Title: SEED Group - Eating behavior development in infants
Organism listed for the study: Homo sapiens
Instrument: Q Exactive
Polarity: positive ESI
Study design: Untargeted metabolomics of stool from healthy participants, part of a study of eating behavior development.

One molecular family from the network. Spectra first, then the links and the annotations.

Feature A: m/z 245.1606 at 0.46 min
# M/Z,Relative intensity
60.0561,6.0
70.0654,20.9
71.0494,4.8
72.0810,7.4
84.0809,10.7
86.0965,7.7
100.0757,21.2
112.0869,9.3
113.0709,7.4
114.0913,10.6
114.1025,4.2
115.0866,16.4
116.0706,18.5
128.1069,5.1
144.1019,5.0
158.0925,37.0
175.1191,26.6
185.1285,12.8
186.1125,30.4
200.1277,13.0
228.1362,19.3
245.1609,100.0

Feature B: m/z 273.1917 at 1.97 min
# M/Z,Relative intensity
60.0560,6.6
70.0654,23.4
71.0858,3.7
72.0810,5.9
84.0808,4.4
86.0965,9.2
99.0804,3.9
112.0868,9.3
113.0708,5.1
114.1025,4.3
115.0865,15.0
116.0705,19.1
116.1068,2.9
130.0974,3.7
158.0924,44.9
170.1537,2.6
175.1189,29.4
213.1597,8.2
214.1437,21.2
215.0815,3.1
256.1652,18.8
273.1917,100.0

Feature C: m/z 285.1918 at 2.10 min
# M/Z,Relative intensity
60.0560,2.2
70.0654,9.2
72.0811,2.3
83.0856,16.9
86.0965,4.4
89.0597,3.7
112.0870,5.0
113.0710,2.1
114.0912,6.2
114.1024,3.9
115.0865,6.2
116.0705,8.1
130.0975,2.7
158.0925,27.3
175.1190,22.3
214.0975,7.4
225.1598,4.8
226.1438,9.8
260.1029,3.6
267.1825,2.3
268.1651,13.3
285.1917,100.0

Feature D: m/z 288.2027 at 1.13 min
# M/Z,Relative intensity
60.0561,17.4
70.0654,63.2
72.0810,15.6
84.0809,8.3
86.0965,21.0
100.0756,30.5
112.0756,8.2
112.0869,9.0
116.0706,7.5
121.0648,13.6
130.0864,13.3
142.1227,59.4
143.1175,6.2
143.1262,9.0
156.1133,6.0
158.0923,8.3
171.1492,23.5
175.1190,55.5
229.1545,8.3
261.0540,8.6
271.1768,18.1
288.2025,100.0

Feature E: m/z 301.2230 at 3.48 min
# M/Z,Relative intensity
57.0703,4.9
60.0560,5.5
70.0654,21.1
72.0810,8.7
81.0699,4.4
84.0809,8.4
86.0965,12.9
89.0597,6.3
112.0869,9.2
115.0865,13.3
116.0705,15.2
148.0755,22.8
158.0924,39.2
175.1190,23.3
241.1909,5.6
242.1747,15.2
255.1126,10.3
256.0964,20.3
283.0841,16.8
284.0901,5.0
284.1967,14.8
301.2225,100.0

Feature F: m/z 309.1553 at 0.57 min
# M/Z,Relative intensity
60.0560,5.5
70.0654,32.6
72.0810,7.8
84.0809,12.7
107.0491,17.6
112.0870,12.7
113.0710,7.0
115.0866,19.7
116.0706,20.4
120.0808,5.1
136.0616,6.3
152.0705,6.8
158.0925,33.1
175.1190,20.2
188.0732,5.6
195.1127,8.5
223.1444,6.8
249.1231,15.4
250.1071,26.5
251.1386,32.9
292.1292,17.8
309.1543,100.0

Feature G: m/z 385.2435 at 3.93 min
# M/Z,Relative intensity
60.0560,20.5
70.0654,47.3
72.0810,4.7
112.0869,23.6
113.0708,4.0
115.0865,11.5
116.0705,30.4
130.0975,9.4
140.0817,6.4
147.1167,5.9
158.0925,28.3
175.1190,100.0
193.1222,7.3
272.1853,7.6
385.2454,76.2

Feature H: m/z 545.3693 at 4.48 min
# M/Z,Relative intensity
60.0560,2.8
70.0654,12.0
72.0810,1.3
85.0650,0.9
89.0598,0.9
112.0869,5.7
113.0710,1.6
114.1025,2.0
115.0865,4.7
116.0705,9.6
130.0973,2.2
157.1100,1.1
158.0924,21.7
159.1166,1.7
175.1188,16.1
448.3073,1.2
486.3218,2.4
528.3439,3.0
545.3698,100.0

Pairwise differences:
D vs A: delta m/z 43.0422, +C2H5N
B vs A: delta m/z 28.0311, +C2H4
C vs A: delta m/z 40.0312, +C3H4
F vs A: delta m/z 63.9947, +C4O
H vs B: delta m/z 272.1776, +C18H24O2
G vs B: delta m/z 112.0518, +C6H8O2
E vs B: delta m/z 28.0313, +C2H4

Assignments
D: Marker ions: 86.0965 leucine/isoleucine immonium. Level 3: C12H25N5O3 | [M+H]+ | isoleucylarginine or isomer | C(N)(N)=NCCCC(NC(=O)C(N)C(C)CC)C(=O)O Ambiguous: 2-(2-amino-5-carbamimidamidopentanamido)-3-methylpentanoic acid (CCC(C)C(NC(=O)C(N)CCCN=C(N)N)C(=O)O) fits too. Compound class: Carboxylic acids and derivatives.
A: Level 3: C10H20N4O3 | [M+H]+ | C4:0 N-Acyl Arginine or isomer | CCCC(=O)NC(CCCN=C(N)N)C(=O)O
B: Neutral formula C12H24N4O3 ([M+H]+); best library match Arg-C6:0, SMILES CCCCCC(=O)NC(CCCNC(=N)N)C(=O)O.
C: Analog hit: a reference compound | CCCCCCCC(=O)NC(CCCNC(=N)N)C(=O)O | [M+H]+ | delta -16.0313 | -CH4. Formula C13H24N4O3, [M+H]+. The scaffold is a hypothesis.
F: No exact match. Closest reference: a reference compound, NC(=NCCCC(N)C(=O)O)NC(=O)Cc1ccccc1 ([M+H]+ 293.1608), shifted by +15.9949 (+O). Likely C14H20N4O4, observed as [M+H]+. Treat the relationship as a lead only.
H: Peaks explained: 175.1188 C6H15N4O2+, 158.0924 C6H12N3O2+, 116.0705 C5H10NO2+, 70.0654 C4H8N+. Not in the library, but it fragments like Arg-C15:0 (CCCCCCCCCCCCCCC(=O)NC(CCCNC(=N)N)C(=O)O) offset by +146.0368 = +C9H6O2. Ion C30H49N4O5+, neutral C30H48N4O5. The scaffold is a hypothesis.
G: Main product ions: 175.1190 C6H15N4O2+, 158.0925 C6H12N3O2+, 116.0705 C5H10NO2+, 115.0865 C5H11N2O+, 112.0869 C5H10N3+, 70.0654 C4H8N+. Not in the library, but it fragments like FA 11:1 amide of arginine offset by +43.9898 = +CO2. So [M+H]+ of C18H32N4O5. Treat the relationship as a lead only.
E: Fragment formulas: 175.1190 C6H15N4O2+, 158.0924 C6H12N3O2+, 148.0755 C9H10NO+. Ion C14H29N4O3+, likely [M+H]+ of C14H28N4O3; structure open. Class: Carboxylic acids and derivatives. (p = 0.94)
